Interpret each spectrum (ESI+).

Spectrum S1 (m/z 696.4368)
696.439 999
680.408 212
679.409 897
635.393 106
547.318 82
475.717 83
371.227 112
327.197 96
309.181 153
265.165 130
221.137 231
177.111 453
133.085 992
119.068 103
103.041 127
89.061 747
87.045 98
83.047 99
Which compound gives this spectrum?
Composition C30H66NO16+; not identified further. Class: Organooxygen compounds. Estimated probability 0.99. RT 141 s.
Fragment ions: 696.439 = precursor; 680.408 = C29H62NO16+ (loss of CH4); 679.409 = C30H63O16+ (loss of NH3); 371.227 = C16H35O9+; 265.165 = C12H25O6+; 221.137 = C10H21O5+; 177.111 = C8H17O4+; 133.085 = C6H13O3+

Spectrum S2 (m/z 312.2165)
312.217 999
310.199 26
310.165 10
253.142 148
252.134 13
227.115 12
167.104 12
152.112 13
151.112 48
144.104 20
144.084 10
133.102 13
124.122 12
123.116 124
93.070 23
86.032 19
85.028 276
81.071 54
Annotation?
Composition C17H30NO4+; not identified further. Class: Fatty Acyls. Estimated probability 1.00. RT 162 s.
Fragment ions: 312.217 = precursor; 253.142 = C14H21O4+ (loss of C3H9N); 151.112 = C10H15O+; 133.102 = C10H13+; 123.116 = C9H15+; 93.070 = C7H9+; 85.028 = C4H5O2+; 81.071 = C6H9+

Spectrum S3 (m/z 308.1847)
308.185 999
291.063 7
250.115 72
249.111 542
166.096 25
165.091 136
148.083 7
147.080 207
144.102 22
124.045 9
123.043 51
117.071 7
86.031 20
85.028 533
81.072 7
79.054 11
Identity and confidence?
Composition C17H26NO4+; not identified further. Estimated probability 1.00. RT 166 s.
Fragment ions: 308.185 = precursor; 249.111 = C14H17O4+ (loss of C3H9N); 165.091 = C10H13O2+; 147.080 = C10H11O+; 144.102 = C7H14NO2+; 123.043 = C7H7O2+; 85.028 = C4H5O2+

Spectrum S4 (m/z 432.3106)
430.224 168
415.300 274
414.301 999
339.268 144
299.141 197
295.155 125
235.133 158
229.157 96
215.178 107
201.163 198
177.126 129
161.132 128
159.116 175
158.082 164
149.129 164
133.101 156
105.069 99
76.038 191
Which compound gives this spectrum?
Composition C26H42NO4+; not identified further. Estimated probability 1.00. RT 172 s.
Fragment ions: 414.301 = C26H40NO3+ (loss of H2O); 339.268 = C24H35O+ (loss of C2H7NO3); 235.133 = C14H19O3+; 229.157 = C16H21O+; 215.178 = C16H23+; 201.163 = C15H21+; 161.132 = C12H17+; 159.116 = C12H15+; 133.101 = C10H13+; 105.069 = C8H9+

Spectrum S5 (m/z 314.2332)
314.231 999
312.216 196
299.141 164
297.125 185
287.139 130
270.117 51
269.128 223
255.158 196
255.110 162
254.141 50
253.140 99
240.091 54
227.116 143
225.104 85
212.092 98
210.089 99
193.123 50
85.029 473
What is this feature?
Level 3: CAR 10:1 | C17H31NO4 | [M+H]+. Double-bond position and branching are not determined. RT 176 s.
Fragment ions: 314.231 = precursor; 255.158 = C14H23O4+ (loss of C3H9N); 85.029 = C4H5O2+

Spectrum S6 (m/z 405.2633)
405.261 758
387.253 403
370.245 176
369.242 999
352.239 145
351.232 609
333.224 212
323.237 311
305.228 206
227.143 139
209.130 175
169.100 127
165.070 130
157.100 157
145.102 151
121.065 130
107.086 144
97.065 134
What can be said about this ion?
Likely formula C24H36O5 ([M+H]+, ion C24H37O5+). Class: Steroids and steroid derivatives. Estimated probability 0.80. RT 176 s.
Fragment ions: 405.261 = precursor; 387.253 = C24H35O4+ (loss of H2O); 369.242 = C24H33O3+ (loss of 2 H2O); 352.239 = C24H32O2+•; 351.232 = C24H31O2+ (loss of 3 H2O); 323.237 = C23H31O+ (loss of CH6O4); 227.143 = C16H19O+; 165.070 = C13H9+; 121.065 = C8H9O+; 107.086 = C8H11+; 97.065 = C6H9O+
Ranked candidates for C24H36O5 [M+H]+: 15% 12alpha-hydroxy-3,7-diketocholanic acid, CC(CCC(=O)O)C1CCC2C3C(=O)CC4CC(=O)CCC4(C)C3CC(O)C12C; 9% 3alpha,12alpha-Dihydroxy-6-oxo-5beta-chol-7-en-24-oic Acid, CC(CCC(=O)O)C1CCC2C3=CC(=O)C4CC(O)CCC4(C)C3CC(O)C21C; 4% 6,7-diketolithocholic acid, CC(CCC(=O)O)C1CCC2C3C(=O)C(=O)C4CC(O)CCC4(C)C3CCC12C; 4% 3alpha-Hydroxy-1,7-dioxo-5beta-cholan-24-oic Acid, CC(CCC(=O)O)C1CCC2C3C(=O)CC4CC(O)CC(=O)C4(C)C3CCC12C; 3% 2beta,3beta-Dihydroxy-6-oxo-5alpha-chol-7-en-24-oic acid, CC(CCC(=O)O)C1CCC2C3=CC(=O)C4CC(O)C(O)CC4(C)C3CCC21C; 65% other

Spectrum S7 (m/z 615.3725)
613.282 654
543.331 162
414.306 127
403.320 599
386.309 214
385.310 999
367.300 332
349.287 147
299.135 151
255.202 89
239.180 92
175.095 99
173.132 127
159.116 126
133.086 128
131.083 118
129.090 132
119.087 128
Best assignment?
Composition C32H55O11+; not identified further. Class: Steroids and steroid derivatives. Estimated probability 0.94. RT 178 s.
Fragment ions: 543.331 = C32H47O7+ (loss of H8O4); 403.320 = C26H43O3+; 385.310 = C26H41O2+; 239.180 = C18H23+; 173.132 = C13H17+; 159.116 = C12H15+; 133.086 = C6H13O3+; 129.090 = C7H13O2+

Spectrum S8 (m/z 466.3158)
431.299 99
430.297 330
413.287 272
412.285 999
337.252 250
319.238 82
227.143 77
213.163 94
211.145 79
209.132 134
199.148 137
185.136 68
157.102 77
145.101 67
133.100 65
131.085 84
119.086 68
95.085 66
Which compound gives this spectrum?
Level 2: glycocholic acid | C26H43NO6 | [M+H]+ | C1(C(C)CCC(=O)NCC(=O)O)CCC2C3C(O)CC4CC(O)CCC4(C)C3CC(O)C12C. (Lipids and lipid-like molecules / Steroids and steroid derivatives). RT 180 s.
Fragment ions: 412.285 = C26H38NO3+ (loss of 3 H2O); 337.252 = C24H33O+; 227.143 = C16H19O+; 213.163 = C16H21+; 209.132 = C16H17+; 199.148 = C15H19+; 145.101 = C11H13+; 133.100 = C10H13+; 131.085 = C10H11+; 119.086 = C9H11+; 95.085 = C7H11+

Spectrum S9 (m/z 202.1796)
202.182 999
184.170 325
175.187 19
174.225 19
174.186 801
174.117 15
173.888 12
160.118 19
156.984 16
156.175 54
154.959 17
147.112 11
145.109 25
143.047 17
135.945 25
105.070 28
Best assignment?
Unassigned. RT 187 s.

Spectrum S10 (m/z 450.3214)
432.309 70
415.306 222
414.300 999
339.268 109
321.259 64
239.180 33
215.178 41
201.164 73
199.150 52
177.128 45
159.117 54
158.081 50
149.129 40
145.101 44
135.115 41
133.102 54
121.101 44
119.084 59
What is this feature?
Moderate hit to Glycoursodeoxycholic acid, CC(CCC(=O)NCC(=O)O)C1CCC2C3C(O)CC4CC(O)CCC4(C)C3CCC12C; C26H43NO5 as [M+H]+. The formula is firmer than the structure. Could also be glycodeoxycholic acid (CC(CCC(=O)NCC(=O)O)C1CCC2C3CCC4CC(O)CCC4(C)C3CC(O)C12C). Compound class: Steroids and steroid derivatives. RT 196 s.
Fragment ions: 432.309 = C26H42NO4+ (loss of H2O); 414.300 = C26H40NO3+ (loss of 2 H2O); 339.268 = C24H35O+; 321.259 = C24H33+; 215.178 = C16H23+; 201.164 = C15H21+; 159.117 = C12H15+; 158.081 = C7H12NO3+; 145.101 = C11H13+; 121.101 = C9H13+

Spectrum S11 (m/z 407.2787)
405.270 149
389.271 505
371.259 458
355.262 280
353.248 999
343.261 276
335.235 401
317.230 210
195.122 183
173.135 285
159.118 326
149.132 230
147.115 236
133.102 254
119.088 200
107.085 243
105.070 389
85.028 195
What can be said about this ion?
Composition C24H39O5+; not identified further. Class: Steroids and steroid derivatives. Estimated probability 1.00. RT 196 s.
Fragment ions: 353.248 = C24H33O2+ (loss of 3 H2O); 343.261 = C23H35O2+ (loss of CH2O2 + H2O); 335.235 = C24H31O+ (loss of H8O4); 317.230 = C17H33O5+ (loss of C7H6); 195.122 = C8H19O5+; 149.132 = C11H17+; 147.115 = C11H15+; 133.102 = C10H13+; 107.085 = C8H11+; 105.070 = C8H9+; 85.028 = C4H5O2+

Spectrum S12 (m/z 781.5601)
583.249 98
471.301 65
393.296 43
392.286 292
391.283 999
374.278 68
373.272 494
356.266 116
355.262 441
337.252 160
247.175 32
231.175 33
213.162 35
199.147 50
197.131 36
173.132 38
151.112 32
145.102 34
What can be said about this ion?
Composition C48H77O8+; not identified further. Class: Steroids and steroid derivatives. Estimated probability 1.00. RT 211 s.
Fragment ions: 391.283 = C24H39O4+; 373.272 = C24H37O3+; 355.262 = C24H35O2+; 337.252 = C24H33O+; 199.147 = C15H19+

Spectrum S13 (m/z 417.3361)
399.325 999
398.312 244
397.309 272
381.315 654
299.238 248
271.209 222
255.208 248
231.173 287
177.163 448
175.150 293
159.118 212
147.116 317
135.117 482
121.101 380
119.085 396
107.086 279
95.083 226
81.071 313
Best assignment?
Composition C27H45O3+; not identified further. Class: Steroids and steroid derivatives. Estimated probability 1.00. RT 227 s.
Fragment ions: 399.325 = C27H43O2+ (loss of H2O); 381.315 = C27H41O+ (loss of 2 H2O); 299.238 = C21H31O+; 231.173 = C16H23O+; 177.163 = C13H21+; 147.116 = C11H15+; 135.117 = C10H15+; 121.101 = C9H13+; 119.085 = C9H11+; 107.086 = C8H11+
Ranked candidates for C27H44O3 [M+H]+: 25% Secalciferol, C=C1CCC(O)CC1=CC=C1CCCC2(C)C1CCC2C(C)CCC(O)C(C)(C)O; 20% epoxy-7alpha-hydroxycholesterol, CC(CCC1OC1(C)C)C1CCC2C3C(O)C=C4CC(O)CCC4(C)C3CCC12C; 19% Calcitriol, C=C1C(=CC=C2CCCC3(C)C2CCC3C(C)CCCC(C)(C)O)CC(O)CC1O; 7% Tacalcitol, C=C1C(=CC=C2CCCC3(C)C2CCC3C(C)CCC(O)C(C)C)CC(O)CC1O; 29% other

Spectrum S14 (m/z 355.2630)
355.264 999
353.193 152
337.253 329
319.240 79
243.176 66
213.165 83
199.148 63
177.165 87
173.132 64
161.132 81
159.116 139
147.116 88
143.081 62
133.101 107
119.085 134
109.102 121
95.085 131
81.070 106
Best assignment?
Composition C24H35O2+; not identified further. Estimated probability 1.00. RT 232 s.
Fragment ions: 355.264 = precursor; 337.253 = C24H33O+ (loss of H2O); 319.240 = C24H31+ (loss of 2 H2O); 199.148 = C15H19+; 173.132 = C13H17+; 161.132 = C12H17+; 159.116 = C12H15+; 147.116 = C11H15+; 133.101 = C10H13+; 119.085 = C9H11+; 95.085 = C7H11+; 81.070 = C6H9+

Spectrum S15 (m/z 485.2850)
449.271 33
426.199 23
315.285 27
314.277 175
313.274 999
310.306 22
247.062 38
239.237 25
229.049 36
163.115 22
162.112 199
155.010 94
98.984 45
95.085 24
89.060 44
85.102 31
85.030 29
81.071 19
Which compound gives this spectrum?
Tentative: LPG 16:0 (C22H45O9P, [M+H]+). Compound class: lysophosphatidylglycerol. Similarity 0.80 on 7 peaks. RT 233 s.
Fragment ions: 313.274 = C19H37O3+; 239.237 = C16H31O+; 155.010 = C3H8O5P+

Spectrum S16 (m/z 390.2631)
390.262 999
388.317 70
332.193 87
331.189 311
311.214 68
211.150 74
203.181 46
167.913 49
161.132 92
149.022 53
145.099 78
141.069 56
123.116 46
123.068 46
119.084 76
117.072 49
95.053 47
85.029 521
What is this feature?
Composition C23H36NO4+; not identified further. Estimated probability 0.95. RT 246 s.
Fragment ions: 390.262 = precursor; 331.189 = C20H27O4+ (loss of C3H9N); 161.132 = C12H17+; 149.022 = C8H5O3+; 123.116 = C9H15+; 119.084 = C9H11+; 85.029 = C4H5O2+

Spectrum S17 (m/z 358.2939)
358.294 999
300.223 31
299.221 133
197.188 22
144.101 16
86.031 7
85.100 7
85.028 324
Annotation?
Lipid: CAR 13:0 (C20H39NO4, [M+H]+). The spectrum gives chain length, not branching or attachment site. RT 251 s.
Fragment ions: 358.294 = precursor; 299.221 = C17H31O4+ (loss of C3H9N); 144.101 = C7H14NO2+; 85.028 = C4H5O2+

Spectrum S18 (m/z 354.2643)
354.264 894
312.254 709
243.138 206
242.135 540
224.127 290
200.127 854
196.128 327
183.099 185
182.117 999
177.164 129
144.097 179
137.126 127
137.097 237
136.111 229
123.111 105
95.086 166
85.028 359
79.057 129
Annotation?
Composition C20H36NO4+; not identified further. Estimated probability 0.96. RT 254 s.
Fragment ions: 354.264 = precursor; 312.254 = C18H34NO3+ (loss of C2H2O); 224.127 = C12H18NO3+; 200.127 = C10H18NO3+; 182.117 = C10H16NO2+; 137.097 = C9H13O+; 136.111 = C9H14N+; 95.086 = C7H11+; 85.028 = C4H5O2+

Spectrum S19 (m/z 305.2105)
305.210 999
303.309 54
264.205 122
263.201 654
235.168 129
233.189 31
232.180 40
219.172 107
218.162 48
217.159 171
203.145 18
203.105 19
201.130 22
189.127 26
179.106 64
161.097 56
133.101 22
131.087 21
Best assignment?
Composition C19H29O3+; not identified further. Estimated probability 0.98. RT 266 s.
Fragment ions: 305.210 = precursor; 263.201 = C17H27O2+ (loss of C2H2O); 235.168 = C15H23O2+ (loss of C4H6O); 233.189 = C16H25O+ (loss of C3H4O2); 217.159 = C15H21O+ (loss of C4H8O2); 179.106 = C11H15O2+

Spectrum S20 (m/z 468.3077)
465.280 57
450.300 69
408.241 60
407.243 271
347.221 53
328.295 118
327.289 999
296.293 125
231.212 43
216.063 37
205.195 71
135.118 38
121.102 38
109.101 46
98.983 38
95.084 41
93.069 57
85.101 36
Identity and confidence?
Level 3: LPE 17:0 | C22H46NO7P | [M+H]+. The spectrum gives chain length, not branching or attachment site. RT 269 s.
Fragment ions: 327.289 = C20H39O3+; 296.293 = C19H38NO+; 205.195 = C15H25+; 109.101 = C8H13+; 95.084 = C7H11+; 93.069 = C7H9+

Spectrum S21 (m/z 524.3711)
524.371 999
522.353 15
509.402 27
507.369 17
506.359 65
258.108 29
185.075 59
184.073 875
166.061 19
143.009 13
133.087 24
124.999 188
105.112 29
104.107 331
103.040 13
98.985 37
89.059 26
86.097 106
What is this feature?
LPC 18:0, C26H54NO7P, [M+H]+; lysophosphatidylcholine by its class-specific fragments. RT 304 s.
Fragment ions: 524.371 = precursor; 506.359 = C26H53NO6P+ (loss of H2O); 184.073 = C5H15NO4P+; 124.999 = C2H6O4P+; 104.107 = C5H14NO+; 86.097 = C5H12N+

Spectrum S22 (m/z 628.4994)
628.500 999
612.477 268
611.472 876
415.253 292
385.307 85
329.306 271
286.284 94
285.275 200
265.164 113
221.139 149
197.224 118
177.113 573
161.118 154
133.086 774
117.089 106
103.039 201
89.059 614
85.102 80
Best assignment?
Composition C32H70NO10+; not identified further. Class: Organooxygen compounds. Estimated probability 0.98. RT 316 s.
Fragment ions: 628.500 = precursor; 611.472 = C32H67O10+ (loss of NH3); 415.253 = C18H39O10+; 329.306 = C23H39N+•; 265.164 = C12H25O6+; 221.139 = C13H19NO2+•; 161.118 = C8H17O3+; 133.086 = C6H13O3+; 103.039 = C4H7O3+; 89.059 = C4H9O2+; 85.102 = C6H13+

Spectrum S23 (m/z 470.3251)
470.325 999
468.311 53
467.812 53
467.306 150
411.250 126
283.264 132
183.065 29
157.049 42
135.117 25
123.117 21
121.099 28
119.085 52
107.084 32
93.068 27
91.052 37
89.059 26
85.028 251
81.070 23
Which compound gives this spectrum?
Composition C29H44NO4+; not identified further. Class: Fatty Acyls. Estimated probability 0.96. RT 321 s.
Fragment ions: 470.325 = precursor; 411.250 = C26H35O4+ (loss of C3H9N); 283.264 = C18H35O2+; 183.065 = C9H11O4+; 157.049 = C7H9O4+; 135.117 = C10H15+; 123.117 = C9H15+; 119.085 = C9H11+; 85.028 = C4H5O2+; 81.070 = C6H9+

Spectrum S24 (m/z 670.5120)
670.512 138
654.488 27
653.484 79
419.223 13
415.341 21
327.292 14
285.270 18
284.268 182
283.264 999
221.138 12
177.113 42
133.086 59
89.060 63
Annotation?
Likely formula C34H68O11 ([M+NH4]+, ion C34H72NO11+). Class: Fatty Acyls. Estimated probability 0.98. RT 335 s.
Fragment ions: 670.512 = precursor; 653.484 = C34H69O11+ (loss of NH3); 283.264 = C18H35O2+; 133.086 = C6H13O3+; 89.060 = C4H9O2+
Ranked candidates for C34H68O11 [M+NH4]+: 62% CCCCCCCCCCCCCCCC(=O)OCCOCCOCCOCCOCCOCCOCCOCCOCCO; 38% other

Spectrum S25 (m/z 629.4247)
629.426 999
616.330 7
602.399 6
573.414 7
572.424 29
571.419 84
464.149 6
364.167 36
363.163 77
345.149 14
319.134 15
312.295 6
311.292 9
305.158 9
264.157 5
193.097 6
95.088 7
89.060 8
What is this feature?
Likely formula C32H62O10 ([M+Na]+, ion C32H62NaO10+). Class: Carboxylic acids and derivatives. Estimated probability 0.93. RT 383 s.
Fragment ions: 629.426 = precursor; 319.134 = C12H24NaO8+; 311.292 = C20H39O2+; 305.158 = C14H25O7+; 89.060 = C4H9O2+
Ranked candidates for C32H62O10 [M+Na]+: 51% CCCCCCCCCCCCCCCCCC(=O)OCCOCCOCCOCCOCCOCCOCC(=O)O; 49% other

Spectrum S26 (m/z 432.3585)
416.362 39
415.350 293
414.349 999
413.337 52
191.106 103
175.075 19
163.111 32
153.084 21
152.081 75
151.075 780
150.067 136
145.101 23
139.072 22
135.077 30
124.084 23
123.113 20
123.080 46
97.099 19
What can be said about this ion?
Formula C26H45N3O2 ([M+H]+), rings plus double bonds: 6. No structure assigned. RT 399 s.
Fragment ions: 414.349 = C26H44N3O+ (loss of H2O); 191.106 = C12H15O2+; 151.075 = C9H11O2+; 150.067 = C7H8N3O+; 123.080 = C8H11O+

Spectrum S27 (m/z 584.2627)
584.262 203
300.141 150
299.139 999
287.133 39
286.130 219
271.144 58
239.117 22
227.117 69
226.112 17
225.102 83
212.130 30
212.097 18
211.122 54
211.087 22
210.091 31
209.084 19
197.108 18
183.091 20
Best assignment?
Unknown. RT 417 s.

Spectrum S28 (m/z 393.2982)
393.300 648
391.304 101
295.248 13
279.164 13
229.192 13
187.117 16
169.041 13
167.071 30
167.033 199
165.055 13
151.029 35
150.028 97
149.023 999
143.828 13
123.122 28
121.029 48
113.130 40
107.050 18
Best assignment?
No annotation. RT 436 s.

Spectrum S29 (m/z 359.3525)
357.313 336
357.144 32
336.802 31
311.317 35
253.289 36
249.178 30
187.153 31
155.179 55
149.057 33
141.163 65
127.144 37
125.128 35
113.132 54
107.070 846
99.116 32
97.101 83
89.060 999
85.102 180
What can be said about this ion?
Likely formula C22H46O3 ([M+H]+, ion C22H47O3+). Estimated probability 0.96. RT 450 s.
Fragment ions: 155.179 = C11H23+; 141.163 = C10H21+; 113.132 = C8H17+; 107.070 = C4H11O3+; 97.101 = C7H13+; 85.102 = C6H13+
Ranked candidates for C22H46O3 [M+H]+: 42% 2-(2-octadecoxyethoxy)ethanol, CCCCCCCCCCCCCCCCCCOCCOCCO; 6% 2-[2-(16-methylheptadecoxy)ethoxy]ethanol, CC(C)CCCCCCCCCCCCCCCOCCOCCO; 52% other

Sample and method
Sample origin: Homo sapiens
Acquired on: maXis
Preparation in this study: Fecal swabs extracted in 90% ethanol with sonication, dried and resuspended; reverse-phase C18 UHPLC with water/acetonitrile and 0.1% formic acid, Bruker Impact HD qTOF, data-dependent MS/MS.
Extract: 90% ethanol
Material: feces (swab extract)
Study: AMG 500 09202016
